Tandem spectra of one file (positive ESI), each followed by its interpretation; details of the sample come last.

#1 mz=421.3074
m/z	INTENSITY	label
67.0552	0.179	C5H7+
70.0661	0.137	C4H8N+
72.0817	0.170	C4H10N+
81.0707	0.226	C6H9+
95.0863	0.119	C7H11+
109.1017	0.129	C8H13+
114.0919	1.000	C6H12NO+
123.1173	0.118	C9H15+
131.1184	0.519	C6H15N2O+
147.0809	0.245	C10H11O+
151.0759	0.188	C9H11O2+
163.0760	0.182	C10H11O2+
175.0760	0.350	C11H11O2+
185.0971	0.110	C13H13O+
203.1078	0.141	C13H15O2+
227.1800	0.156	C17H23+
245.1907	0.291	C17H25O+
255.1750	0.279
273.1858	0.410	C18H25O2+
344.2595	0.438	C22H34NO2+ loss of C2H7NO2
361.2862	0.169	C22H37N2O2+ loss of C2H4O2
403.2969	0.613	C24H39N2O3+ loss of H2O
Which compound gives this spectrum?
Likely formula C24H40N2O4 ([M+H]+, ion C24H41N2O4+). tR 15.2 min.

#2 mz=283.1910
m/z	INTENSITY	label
67.0552	0.334	C5H7+
71.0864	0.333
81.0707	0.558	C6H9+
83.0863	0.318	C6H11+
89.0605	1.000
93.0707	0.322	C7H9+
95.0863	0.687	C7H11+
99.0811	0.545
107.0862	0.345	C8H11+
109.1018	0.625	C8H13+
121.1018	0.449	C9H13+
123.0810	0.451	C8H11O+
131.0861	0.336	C10H11+
133.0864	0.394
133.1018	0.322	C10H13+
135.1173	0.315	C10H15+
201.1642	0.333	C15H21+ loss of CH6O4
211.1488	0.404	C16H19+ loss of H8O4
229.1596	0.407	C16H21O+ loss of 3 H2O
247.1702	0.933	C16H23O2+ loss of 2 H2O
265.1812	0.334	C16H25O3+ loss of H2O
265.2173	0.346
Identity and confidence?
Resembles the [M+H-H2O]+ spectrum of FA 18:2;O3 (m/z 311.2217); the precursor differs by -C2H4. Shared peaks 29, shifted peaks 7. Ion formula C16H27O4+. The scaffold is a hypothesis. tR 15.2 min.

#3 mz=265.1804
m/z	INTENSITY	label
57.0708	0.309	C4H9+
81.0707	0.329	C6H9+
91.0550	0.342	C7H7+
93.0706	0.338	C7H9+
95.0862	0.423	C7H11+
99.0811	0.229	C6H11O+
107.0861	0.319	C8H11+
109.1019	0.304	C8H13+
119.0860	0.336	C9H11+
121.1018	0.326	C9H13+
123.0809	1.000	C8H11O+
131.0863	0.308	C10H11+
133.1016	0.262	C10H13+
135.0809	0.367	C9H11O+
137.0968	0.242	C9H13O+
145.1014	0.323	C11H13+
149.0965	0.351	C10H13O+
163.1119	0.262	C11H15O+
211.1491	0.350	C16H19+ loss of 3 H2O
229.1595	0.283	C16H21O+ loss of 2 H2O
247.1699	0.582	C16H23O2+ loss of H2O
265.1799	0.734	C16H25O3+ (precursor)
Identity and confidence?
Composition C16H25O3+; not identified further. May be an in-source fragment of scan 2. tR 15.2 min.

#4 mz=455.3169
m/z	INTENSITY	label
81.0707	0.525	C6H9+
95.0863	1.000	C7H11+
107.0861	0.545	C8H11+
109.1018	0.513	C8H13+
119.0860	0.623	C9H11+
121.1016	0.555	C9H13+
133.1017	0.650	C10H13+
145.1017	0.579	C11H13+
147.1173	0.533	C11H15+
149.1329	0.440	C11H17+
159.1173	0.669	C12H15+
161.1331	0.629	C12H17+
163.1487	0.470	C12H19+
171.1173	0.600	C13H15+
173.1329	0.632	C13H17+
175.1486	0.786	C13H19+
185.1331	0.458	C14H17+
187.1489	0.825	C14H19+
189.1642	0.402	C14H21+
199.1488	0.418	C15H19+
201.1646	0.457	C15H21+
437.3079	0.389	C29H41O3+ loss of H2O
Annotation?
Composition C29H43O4+; not identified further. tR 15.2 min.

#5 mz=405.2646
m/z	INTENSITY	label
81.0706	0.152	C6H9+
95.0862	0.193	C7H11+
105.0704	0.141	C8H9+
107.0860	0.187	C8H11+
109.1017	0.152	C8H13+
113.0604	0.153
119.0861	0.158	C9H11+
121.1016	0.164	C9H13+
123.0809	0.141	C8H11O+
137.0601	0.231
145.1013	0.178	C11H13+
147.1177	0.143	C11H15+
159.1174	0.142	C12H15+
165.0917	0.144
209.1338	0.190	C16H17+
227.1436	0.377	C16H19O+
323.2357	0.171
327.2321	0.355
333.2224	0.540	C24H29O+ loss of H8O4
341.2474	0.282	C23H33O2+ loss of CH2O2 + H2O
351.2324	1.000	C24H31O2+ loss of 3 H2O
369.2426	0.517	C24H33O3+ loss of 2 H2O
What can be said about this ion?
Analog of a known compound (CC(CCC(=O)O)C1CCC2C3C(=O)C(O)C4CC(O)CCC4(C)C3CCC12C); mass difference -2.0157, -H2. 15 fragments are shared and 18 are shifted. Ion C24H37O5+, neutral C24H36O5. The scaffold is a hypothesis. tR 15.2 min.

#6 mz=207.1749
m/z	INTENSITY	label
67.0551	0.103	C5H7+
81.0708	0.192	C6H9+
91.0548	0.114	C7H7+
93.0705	0.114	C7H9+
95.0862	0.250	C7H11+
107.0861	0.155	C8H11+
109.1018	0.212	C8H13+ loss of C6H10O
119.0859	0.226	C9H11+ loss of C5H12O
121.1014	0.119	C9H13+ loss of C5H10O
123.1172	0.104	C9H15+ loss of C5H8O
133.1019	0.295	C10H13+ loss of C4H10O
135.1171	0.108	C10H15+ loss of C4H8O
137.0961	0.084	C9H13O+ loss of C5H10
147.1172	0.258	C11H15+ loss of C3H8O
149.0966	0.054	C10H13O+ loss of C4H10
149.1329	0.184	C11H17+ loss of C3H6O
161.0966	0.131
161.1328	0.144	C12H17+ loss of C2H6O
162.0548	0.092
163.1496	0.073	C12H19+ loss of C2H4O
189.1642	0.917	C14H21+ loss of H2O
207.1750	1.000	C14H23O+ (precursor)
Which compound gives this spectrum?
Composition C14H23O+; not identified further. tR 15.3 min.

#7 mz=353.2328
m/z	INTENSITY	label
81.0708	0.196	C6H9+
95.0862	0.249	C7H11+
97.0653	0.137	C6H9O+
107.0860	0.254	C8H11+
109.1017	0.248	C8H13+
121.1016	0.241	C9H13+
123.0812	0.331	C8H11O+
123.1174	0.214	C9H15+
133.1015	0.204	C10H13+
135.1173	0.189	C10H15+
137.0967	0.167	C9H13O+
139.0758	0.140	C8H11O2+
139.1121	0.222	C9H15O+
145.1021	0.155	C11H13+
147.1171	0.161	C11H15+
149.1329	0.398	C11H17+
175.1488	0.167	C13H19+
189.1646	0.138	C14H21+
271.2033	0.135
289.2169	1.000	C19H29O2+ loss of CH2O2 + H2O
299.2019	0.175	C20H27O2+ loss of 3 H2O
317.2128	0.180	C20H29O3+ loss of 2 H2O
Identity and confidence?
Likely formula C20H32O5 ([M+H]+, ion C20H33O5+). Class: Prenol lipids. tR 15.3 min.

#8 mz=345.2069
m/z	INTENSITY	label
81.0708	0.174	C6H9+
93.0707	0.171	C7H9+
95.0861	0.240	C7H11+
107.0862	0.124	C8H11+
109.1020	0.172	C8H13+
121.1018	0.115	C9H13+
133.1018	0.142	C10H13+
147.1176	0.109	C11H15+
149.0963	0.131	C10H13O+
157.1016	0.127	C12H13+
163.1118	0.086	C11H15O+
165.0915	1.000	C10H13O2+
177.0918	0.121	C11H13O2+
179.1075	0.145	C11H15O2+
189.0914	0.087	C12H13O2+
191.1071	0.113	C12H15O2+
203.1074	0.343	C13H15O2+
205.1228	0.183	C13H17O2+
219.1386	0.123	C14H19O2+
231.1388	0.244	C15H19O2+
309.1846	0.117
327.1979	0.093	C21H27O3+ loss of H2O
Annotation?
Composition C21H29O4+; not identified further. tR 15.3 min.

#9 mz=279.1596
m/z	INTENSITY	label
57.0709	0.142	C4H9+
67.0552	0.040
81.0707	0.078	C6H9+
86.0972	0.067
93.0704	0.034
95.0863	0.087	C7H11+
107.0861	0.037
109.1018	0.065	C8H13+
121.1015	0.043	C9H13+
123.0808	0.030
149.0238	1.000	C8H5O3+
231.0770	0.208
What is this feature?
Likely formula C16H22O4 ([M+H]+, ion C16H23O4+). Class: Benzene and substituted derivatives. tR 15.3 min.
Structure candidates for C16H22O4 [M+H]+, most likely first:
- 30% Dibutyl phthalate, CCCCOC(=O)c1ccccc1C(=O)OCCCC
- 5% Diisobutyl phthalate, CC(C)COC(=O)c1ccccc1C(=O)OCC(C)C
- 3% MEHP, CCCCC(CC)COC(=O)c1ccccc1C(=O)O
- 62% none of these

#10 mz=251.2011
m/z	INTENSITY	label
59.0502	0.253	C3H7O+
67.0552	0.227	C5H7+
69.0708	0.246	C5H9+
81.0707	0.641	C6H9+
93.0708	0.237	C7H9+
95.0498	0.448	C6H7O+
95.0862	0.662	C7H11+
98.9850	0.341
107.0863	0.300	C8H11+
109.1018	1.000	C8H13+
119.0862	0.274	C9H11+
121.1017	0.329	C9H13+
123.0811	0.454	C8H11O+
123.1174	0.465	C9H15+
133.1017	0.264	C10H13+
135.1172	0.249	C10H15+
137.0965	0.244	C9H13O+
137.1330	0.286	C10H17+
173.1330	0.272	C13H17+ loss of C3H10O2
205.1594	0.365	C14H21O+ loss of C2H6O
233.1548	0.598
251.2009	0.435	C16H27O2+ (precursor)
Which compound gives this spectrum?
Composition C16H27O2+; not identified further. tR 15.3 min.

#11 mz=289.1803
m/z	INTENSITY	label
57.0345	0.358	C3H5O+
81.0707	0.082	C6H9+
85.0656	0.117	C5H9O+
95.0862	0.104	C7H11+
99.0811	0.117	C6H11O+
109.1017	0.071	C8H13+
113.0966	0.174	C7H13O+
137.0964	0.131	C9H13O+
149.0965	0.072	C10H13O+
165.0914	0.604	C10H13O2+
175.1122	0.057	C12H15O+
177.0914	0.055	C11H13O2+
187.1118	0.050	C13H15O+
189.0914	0.109	C12H13O2+
189.1279	0.172	C13H17O+
199.1123	0.140	C14H15O+ loss of C4H10O2
205.1228	0.294	C13H17O2+ loss of C5H8O
215.1439	0.058	C15H19O+ loss of C3H6O2
217.1228	1.000	C14H17O2+ loss of C4H8O
256.1463	0.109	C17H20O2+•
271.1699	0.254	C18H23O2+ loss of H2O
289.1805	0.090	C18H25O3+ (precursor)
What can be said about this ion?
Composition C18H25O3+; not identified further. tR 15.3 min.

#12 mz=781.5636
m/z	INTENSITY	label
145.1015	0.081	C11H13+
149.1328	0.031
215.1799	0.043	C16H23+
245.1541	0.037
309.2581	1.000	C23H33+
310.2618	0.037
319.2426	0.071	C24H31+
327.2690	0.041	C23H35O+
337.2530	0.311	C24H33O+
355.2632	0.994	C24H35O2+
356.2667	0.037
357.2791	0.040
373.2737	0.719	C24H37O3+
391.2847	0.068	C24H39O4+
Which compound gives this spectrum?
Composition C48H77O8+; not identified further. Class: Steroids and steroid derivatives. tR 15.4 min.

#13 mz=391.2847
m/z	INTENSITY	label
81.0705	0.050	C6H9+
95.0860	0.055	C7H11+
107.0860	0.063	C8H11+
109.1016	0.064	C8H13+
121.1015	0.046	C9H13+
145.1013	0.430	C11H13+
147.1169	0.074	C11H15+
149.1326	0.172	C11H17+
159.1170	0.056	C12H15+
161.1326	0.058	C12H17+
199.1485	0.084	C15H19+
201.1640	0.083	C15H21+
213.1641	0.080	C16H21+
215.1797	0.127	C16H23+
227.1793	0.056
245.1539	0.070	C16H21O2+
255.1744	0.046
309.2577	1.000	C23H33+ loss of CH6O4
319.2424	0.090	C24H31+ loss of H8O4
337.2530	0.203	C24H33O+ loss of 3 H2O
355.2632	0.438	C24H35O2+ loss of 2 H2O
373.2743	0.056	C24H37O3+ loss of H2O
Which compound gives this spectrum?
Neutral formula C24H38O4 ([M+H]+); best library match 12-Ketolithocholic acid, SMILES CC(CCC(=O)O)C1CCC2C3CCC4CC(O)CCC4(C)C3CC(=O)C12C. (Steroids and steroid derivatives). tR 15.4 min.

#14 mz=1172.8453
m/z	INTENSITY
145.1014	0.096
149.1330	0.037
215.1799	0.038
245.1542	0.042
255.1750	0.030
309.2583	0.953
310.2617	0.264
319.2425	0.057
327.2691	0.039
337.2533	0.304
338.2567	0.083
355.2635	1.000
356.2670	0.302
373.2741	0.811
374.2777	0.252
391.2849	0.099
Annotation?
No confident match or formula. tR 15.4 min.

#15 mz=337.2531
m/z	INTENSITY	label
81.0708	0.090	C6H9+
95.0862	0.104	C7H11+
105.0706	0.073	C8H9+
107.0862	0.095	C8H11+
109.1018	0.095	C8H13+
119.0860	0.068	C9H11+
121.1019	0.079	C9H13+
123.0813	0.068	C8H11O+
123.1172	0.090	C9H15+
145.1016	0.070	C11H13+
153.0914	0.071
209.1334	0.152	C16H17+
211.1488	0.076	C16H19+
225.1645	0.083	C17H21+
227.1440	0.137	C16H19O+
229.1592	0.065	C16H21O+
255.1748	0.143	C18H23O+ loss of C6H10
275.1657	0.080
293.2265	0.083	C22H29+ loss of C2H4O
309.2584	0.187	C23H33+ loss of CO
319.2437	0.358	C24H31+ loss of H2O
337.2537	1.000	C24H33O+ (precursor)
Which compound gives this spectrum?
Composition C24H33O+; not identified further. Possibly formed in the source. tR 15.4 min.

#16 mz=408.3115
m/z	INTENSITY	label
145.1016	0.177
149.1329	0.074
199.1488	0.034
201.1644	0.037
213.1643	0.036
215.1801	0.073
227.1799	0.031
245.1543	0.054
255.1751	0.035
309.2583	1.000	C23H33+ loss of CH9NO4
310.2621	0.043
319.2430	0.077
327.2690	0.043
337.2534	0.258	C24H33O+ loss of H9NO3
355.2638	0.718	C24H35O2+ loss of 2 H2O + NH3
356.2675	0.035
373.2746	0.287	C24H37O3+ loss of H2O + NH3
Identity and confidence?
Tentative: 12-Ketolithocholic acid (C24H38O4, [M+NH4]+), CC(CCC(=O)O)C1CCC2C3CCC4CC(O)CCC4(C)C3CC(=O)C12C, or a close isomer. (Lipids and lipid-like molecules / Steroids and steroid derivatives). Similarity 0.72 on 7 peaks. tR 15.4 min.

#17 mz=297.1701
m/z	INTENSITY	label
81.0706	0.073	C6H9+
83.0863	0.041	C6H11+
95.0862	0.089	C7H11+
107.0497	1.000	C7H7O+
107.0860	0.037
109.1017	0.114	C8H13+
111.0810	0.038
113.0602	0.053	C6H9O2+
117.0551	0.084	C5H9O3+
121.1018	0.050	C9H13+
123.0809	0.154	C8H11O+
123.1173	0.037
125.0966	0.078	C8H13O+
135.1172	0.038
149.0601	0.624	C9H9O2+
161.1327	0.035
163.1120	0.211	C11H15O+
203.1434	0.038
221.1544	0.097	C14H21O2+ loss of C2H4O3
223.0970	0.442	C12H15O4+ loss of C4H10O
239.1647	0.062	C14H23O3+ loss of C2H2O2
279.2325	0.091
Best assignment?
Likely formula C16H24O5 ([M+H]+, ion C16H25O5+). tR 15.5 min.

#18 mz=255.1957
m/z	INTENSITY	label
69.0707	0.168	C5H9+
81.0706	0.272	C6H9+
83.0864	0.167	C6H11+
95.0863	0.474	C7H11+
97.0655	0.219	C6H9O+
99.0812	0.243	C6H11O+
107.0861	0.192	C8H11+
109.1018	0.395	C8H13+
119.0860	0.172	C9H11+
121.1017	0.669	C9H13+
123.0809	0.386	C8H11O+
135.1173	0.332	C10H15+
137.0965	1.000	C9H13O+
139.1123	0.220	C9H15O+
159.1174	0.511	C12H15+ loss of C3H12O3
177.1280	0.371	C12H17O+ loss of C3H10O2
179.1073	0.195
191.1805	0.200	C14H23+ loss of CH2O2 + H2O
195.1386	0.233	C12H19O2+ loss of C3H8O
197.1180	0.322	C11H17O3+ loss of C4H10
219.1747	0.183	C15H23O+ loss of 2 H2O
237.1861	0.228	C15H25O2+ loss of H2O
What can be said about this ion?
Likely formula C15H26O3 ([M+H]+, ion C15H27O3+). tR 15.5 min.

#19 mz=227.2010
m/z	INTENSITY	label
57.0709	0.596	C4H9+
69.0707	0.957	C5H9+
81.0707	0.596	C6H9+
83.0863	0.747	C6H11+
85.0656	0.661	C5H9O+
93.0706	0.588	C7H9+
95.0862	0.901	C7H11+
97.0654	0.513	C6H9O+
97.1018	0.580	C7H13+
107.0861	0.604	C8H11+
109.0652	0.422	C7H9O+
109.1018	0.713	C8H13+
111.0809	0.369	C7H11O+
121.1017	1.000	C9H13+
123.0809	0.602	C8H11O+
123.1173	0.433	C9H15+
135.1173	0.967
149.0965	0.569
149.1330	0.471	C11H17+ loss of C3H10O2
167.1075	0.351
191.1073	0.526
191.1798	0.505	C14H23+ loss of 2 H2O
Best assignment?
Likely formula C14H26O2 ([M+H]+, ion C14H27O2+). Class: Fatty Acyls. tR 15.5 min.

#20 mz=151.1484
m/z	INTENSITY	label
57.0709	0.060	C4H9+ loss of C7H10
67.0550	0.195	C5H7+ loss of C6H12
79.0551	0.143	C6H7+ loss of C5H12
81.0707	0.464	C6H9+ loss of C5H10
88.0051	0.066
89.0604	0.336
91.0551	0.176
93.0705	0.344	C7H9+ loss of C4H10
95.0498	0.186
95.0863	0.718	C7H11+ loss of C4H8
105.0706	0.492
107.0862	1.000	C8H11+ loss of C3H8
109.0654	0.658
109.1017	0.742	C8H13+ loss of C3H6
123.0445	0.061
123.0810	0.294
123.1175	0.284	C9H15+ loss of C2H4
124.1193	0.035
128.0194	0.038
133.0654	0.145
133.1021	0.261
151.1483	0.745	C11H19+ (precursor)
Identity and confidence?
Composition C11H19+; not identified further. tR 15.5 min.

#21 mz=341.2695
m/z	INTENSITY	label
69.0708	0.646	C5H9+
81.0707	0.959	C6H9+
83.0864	0.610	C6H11+
93.0706	0.302	C7H9+
95.0863	1.000	C7H11+
97.1020	0.322	C7H13+
107.0861	0.554	C8H11+
109.0655	0.287
109.1018	0.848	C8H13+
121.1017	0.719	C9H13+
123.1173	0.692	C9H15+
133.1017	0.371	C10H13+
135.1172	0.392	C10H15+
137.0968	0.243
137.1329	0.486	C10H17+
147.1176	0.273	C11H15+
149.1328	0.407	C11H17+
161.0966	0.494
179.1074	0.423	C11H15O2+
181.1226	0.241	C11H17O2+
287.2380	0.250
305.2499	0.281	C20H33O2+ loss of 2 H2O
What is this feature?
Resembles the [M+H]+ spectrum of FA 20:3 (m/z 307.2632); the precursor differs by +H2O2. (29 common, 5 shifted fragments) Likely C20H36O4, observed as [M+H]+. Reads as two hydroxyls across a double bond. The formula is firmer than the structure. tR 15.5 min.

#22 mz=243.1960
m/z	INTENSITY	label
57.0708	0.276	C4H9+
67.0552	0.177	C5H7+
69.0708	0.380	C5H9+
71.0863	0.225	C5H11+
81.0707	0.454	C6H9+
83.0864	0.513	C6H11+
95.0862	0.677	C7H11+
97.1019	0.444	C7H13+
107.0861	0.281	C8H11+
109.1017	0.657	C8H13+
119.0861	0.264	C9H11+
121.1016	0.211	C9H13+
123.1173	0.430	C9H15+
133.1018	0.500	C10H13+
137.0966	0.194
147.1171	0.203	C11H15+ loss of C3H12O3
149.1334	0.157	C11H17+ loss of C3H10O3
161.1330	0.201
165.1646	0.188	C12H21+ loss of C2H6O3
179.1080	0.154
189.1643	1.000	C14H21+ loss of 3 H2O
207.1747	0.344	C14H23O+ loss of 2 H2O
What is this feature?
Level 3: related to the [M+H]+ ion of 16-hydroxypalmitic acid, O=C(O)CCCCCCCCCCCCCCCO, with -C2H6 (-30.0470 Da). (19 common, 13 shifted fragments) Likely C14H26O3, observed as [M+H]+. The link is tentative. tR 15.6 min.

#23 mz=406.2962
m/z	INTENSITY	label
145.1015	0.070	C11H13+
147.1172	0.149	C11H15+
161.1329	0.033
165.1278	0.059	C11H17O+
202.0849	0.031
269.1909	0.078
307.2430	0.086	C23H31+ loss of CH9NO4
325.2535	1.000	C23H33O+ loss of CH7NO3
326.2566	0.055
335.2379	0.120	C24H31O+ loss of H9NO3
353.2484	0.335	C24H33O2+ loss of 2 H2O + NH3
371.2591	0.875	C24H35O3+ loss of H2O + NH3
372.2626	0.045
Identity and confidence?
Composition C24H40NO4+; not identified further. Class: Steroids and steroid derivatives. tR 15.6 min.

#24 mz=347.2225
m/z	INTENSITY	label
81.0707	0.102	C6H9+
93.0706	0.076	C7H9+
95.0863	0.099	C7H11+
107.0861	0.083	C8H11+
109.1017	0.072	C8H13+
149.0966	0.091	C10H13O+
149.1326	0.063	C11H17+
159.1175	0.088	C12H15+
165.0915	1.000	C10H13O2+
175.1123	0.090	C12H15O+
177.0916	0.119	C11H13O2+
177.1280	0.116	C12H17O+
189.0917	0.104	C12H13O2+
189.1279	0.060	C13H17O+
191.1069	0.093	C12H15O2+
199.1126	0.071	C14H15O+
203.1074	0.564	C13H15O2+
205.1230	0.161	C13H17O2+
217.1230	0.138	C14H17O2+
311.2011	0.191	C21H27O2+ loss of 2 H2O
329.2129	0.222	C21H29O3+ loss of H2O
347.2210	0.084	C21H31O4+ (precursor)
Annotation?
Likely formula C21H30O4 ([M+H]+, ion C21H31O4+). tR 15.6 min.
Structure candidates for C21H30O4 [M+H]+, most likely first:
- 13% Cc1c(C)c2c(c(C)c1O)C=CC(C)(CCCC(C)CCC(=O)O)O2 (in silico)
- 87% none of these

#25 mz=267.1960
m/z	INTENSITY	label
67.0551	0.294	C5H7+
79.0550	0.250	C6H7+
81.0706	0.484	C6H9+
83.0862	0.443	C6H11+
91.0549	0.194	C7H7+
93.0706	0.332	C7H9+
95.0862	0.600	C7H11+
107.0861	0.370	C8H11+
109.1017	0.388	C8H13+
119.0859	0.319	C9H11+
121.1016	0.970	C9H13+
133.1016	0.464	C10H13+
135.1172	0.468	C10H15+
137.0964	0.687	C9H13O+
147.1175	0.271	C11H15+
149.0972	0.212	C10H13O+
151.1118	0.328	C10H15O+
153.0912	0.191
203.1798	0.202	C15H23+ loss of CH2O2 + H2O
213.1646	0.256	C16H21+ loss of 3 H2O
231.1749	0.341	C16H23O+ loss of 2 H2O
249.1852	1.000	C16H25O2+ loss of H2O
Identity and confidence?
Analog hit: FA 18:2;O3 | [M+H-2H2O]+ | delta -26.0157 | -C2H2. (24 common, 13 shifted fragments) That gives C16H27O3+. The formula is firmer than the structure. tR 15.6 min.

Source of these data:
Organism or sample type: Mus musculus
Mass spectrometer: Q-Exactive
Study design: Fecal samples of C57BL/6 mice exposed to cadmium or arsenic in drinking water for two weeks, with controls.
Strain: C57BL/6
Method: nanoLC Q-Exactive positive DDA
Time: 2 weeks exposure
Material: feces
Medium: drinking water
Title: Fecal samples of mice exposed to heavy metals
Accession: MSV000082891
